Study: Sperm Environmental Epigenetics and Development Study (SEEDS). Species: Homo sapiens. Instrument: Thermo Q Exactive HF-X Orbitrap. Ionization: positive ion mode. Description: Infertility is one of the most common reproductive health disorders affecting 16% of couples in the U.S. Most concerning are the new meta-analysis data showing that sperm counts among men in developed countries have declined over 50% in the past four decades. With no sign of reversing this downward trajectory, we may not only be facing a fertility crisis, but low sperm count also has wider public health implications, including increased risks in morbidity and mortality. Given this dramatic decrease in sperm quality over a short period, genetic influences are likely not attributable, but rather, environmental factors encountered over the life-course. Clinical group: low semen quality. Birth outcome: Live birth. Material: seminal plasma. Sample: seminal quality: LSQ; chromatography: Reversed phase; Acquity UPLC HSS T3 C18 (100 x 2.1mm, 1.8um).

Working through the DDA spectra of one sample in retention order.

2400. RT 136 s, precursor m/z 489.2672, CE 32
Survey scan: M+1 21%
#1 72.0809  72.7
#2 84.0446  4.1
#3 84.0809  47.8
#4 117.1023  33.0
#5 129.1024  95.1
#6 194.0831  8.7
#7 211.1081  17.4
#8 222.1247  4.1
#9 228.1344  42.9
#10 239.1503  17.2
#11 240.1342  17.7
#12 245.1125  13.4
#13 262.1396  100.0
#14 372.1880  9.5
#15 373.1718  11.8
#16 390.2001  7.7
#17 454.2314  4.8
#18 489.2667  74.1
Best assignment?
Likely formula C20H36N6O8 ([M+H]+, ion C20H37N6O8+). Class: Carboxylic acids and derivatives. (p = 1.00).
Ranked candidates for C20H36N6O8 [M+H]+: 17% CC(C)C(N)C(=O)NC(CCC(N)=O)C(=O)NC(CCCCN)C(=O)NC(CC(=O)O)C(=O)O (in silico); 83% not listed

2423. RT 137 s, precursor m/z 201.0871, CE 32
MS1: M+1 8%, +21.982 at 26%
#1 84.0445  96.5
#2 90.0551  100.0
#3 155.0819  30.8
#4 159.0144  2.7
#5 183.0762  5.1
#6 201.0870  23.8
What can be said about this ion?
Composition C8H13N2O4+; not identified further. Class: Carboxylic acids and derivatives. (p = 1.00)

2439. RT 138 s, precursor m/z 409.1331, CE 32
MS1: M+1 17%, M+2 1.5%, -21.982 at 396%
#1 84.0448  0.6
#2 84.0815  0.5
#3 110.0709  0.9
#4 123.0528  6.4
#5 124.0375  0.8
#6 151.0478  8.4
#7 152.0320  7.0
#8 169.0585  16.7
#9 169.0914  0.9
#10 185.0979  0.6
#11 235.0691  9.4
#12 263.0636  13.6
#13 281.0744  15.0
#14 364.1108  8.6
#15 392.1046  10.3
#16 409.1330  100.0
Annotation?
Likely formula C15H22N4O8 ([M+Na]+, ion C15H22N4NaO8+). (p = 0.98).
Ranked candidates for C15H22N4O8 [M+Na]+: 19% NC(=O)CCC(NC(=O)C(CCC(=O)O)NC(=O)C1CCC(=O)N1)C(=O)O (in silico); 81% not listed

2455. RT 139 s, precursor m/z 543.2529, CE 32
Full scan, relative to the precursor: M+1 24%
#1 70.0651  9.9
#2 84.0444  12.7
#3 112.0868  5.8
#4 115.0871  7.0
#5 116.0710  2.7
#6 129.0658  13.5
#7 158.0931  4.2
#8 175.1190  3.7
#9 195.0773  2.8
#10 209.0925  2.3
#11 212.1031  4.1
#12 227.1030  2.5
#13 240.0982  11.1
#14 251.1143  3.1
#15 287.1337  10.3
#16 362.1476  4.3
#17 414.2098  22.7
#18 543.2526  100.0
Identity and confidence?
Likely formula C21H34N8O9 ([M+H]+, ion C21H35N8O9+). Class: Polypeptides. (p = 0.99).
Ranked candidates for C21H34N8O9 [M+H]+: 22% N=C(N)NCCCC(NC(=O)C(CCC(N)=O)NC(=O)C1CCC(=O)N1)C(=O)NC(CCC(=O)O)C(=O)O (in silico); 78% not listed

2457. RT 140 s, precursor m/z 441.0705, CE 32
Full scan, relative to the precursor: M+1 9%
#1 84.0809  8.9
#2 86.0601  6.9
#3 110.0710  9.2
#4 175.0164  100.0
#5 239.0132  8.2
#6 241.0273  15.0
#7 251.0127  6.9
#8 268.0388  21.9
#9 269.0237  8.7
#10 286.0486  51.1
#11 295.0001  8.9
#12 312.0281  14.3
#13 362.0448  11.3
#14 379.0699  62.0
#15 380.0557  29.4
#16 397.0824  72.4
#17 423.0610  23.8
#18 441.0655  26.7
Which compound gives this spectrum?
Formula C14H10F2N8O7 ([M+H]+), rings plus double bonds: 13. No structure assigned.

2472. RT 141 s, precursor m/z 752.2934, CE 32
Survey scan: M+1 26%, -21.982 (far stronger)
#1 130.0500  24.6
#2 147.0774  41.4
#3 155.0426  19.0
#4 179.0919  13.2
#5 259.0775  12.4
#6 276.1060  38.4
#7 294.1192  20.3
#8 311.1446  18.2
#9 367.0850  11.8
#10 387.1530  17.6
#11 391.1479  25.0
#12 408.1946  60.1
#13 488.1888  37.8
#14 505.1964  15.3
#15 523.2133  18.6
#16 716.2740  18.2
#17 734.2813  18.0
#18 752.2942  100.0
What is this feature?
Likely formula C27H43N11O13 ([M+Na]+, ion C27H43N11NaO13+). Class: Peptidomimetics. Another ion of the same compound would help confirm this. (p = 0.90)

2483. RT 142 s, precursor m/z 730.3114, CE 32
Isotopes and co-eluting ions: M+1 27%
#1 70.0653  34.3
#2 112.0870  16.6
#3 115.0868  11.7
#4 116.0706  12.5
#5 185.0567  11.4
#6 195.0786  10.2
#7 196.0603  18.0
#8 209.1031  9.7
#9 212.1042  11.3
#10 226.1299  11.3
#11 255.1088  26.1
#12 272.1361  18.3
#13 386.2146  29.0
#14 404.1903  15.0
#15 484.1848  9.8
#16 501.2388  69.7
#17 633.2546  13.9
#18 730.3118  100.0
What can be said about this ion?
Likely formula C27H43N11O13 ([M+H]+, ion C27H44N11O13+). Class: Peptidomimetics. (p = 0.97).
Ranked candidates for C27H43N11O13 [M+H]+: 11% N=C(N)NCCCC(NC(=O)C(CC(=O)O)NC(=O)C(CC(=O)O)NC(=O)C(N)CC(N)=O)C(=O)NC(CC(N)=O)C(=O)N1CCCC1C(=O)O (in silico); 89% not listed

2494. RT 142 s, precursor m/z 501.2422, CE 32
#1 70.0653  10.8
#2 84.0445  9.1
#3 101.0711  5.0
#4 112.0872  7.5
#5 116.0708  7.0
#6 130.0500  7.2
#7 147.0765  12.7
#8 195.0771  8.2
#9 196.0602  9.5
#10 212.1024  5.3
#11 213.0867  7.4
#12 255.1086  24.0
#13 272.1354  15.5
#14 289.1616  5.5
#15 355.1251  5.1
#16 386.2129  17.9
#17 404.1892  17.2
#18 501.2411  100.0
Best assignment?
Likely formula C19H32N8O8 ([M+H]+, ion C19H33N8O8+). Class: Polypeptides. (p = 0.97).
Ranked candidates for C19H32N8O8 [M+H]+: 21% N=C(N)NCCCC(NC(=O)C(N)CC(=O)O)C(=O)NC(CC(N)=O)C(=O)N1CCCC1C(=O)O (in silico); 79% not listed
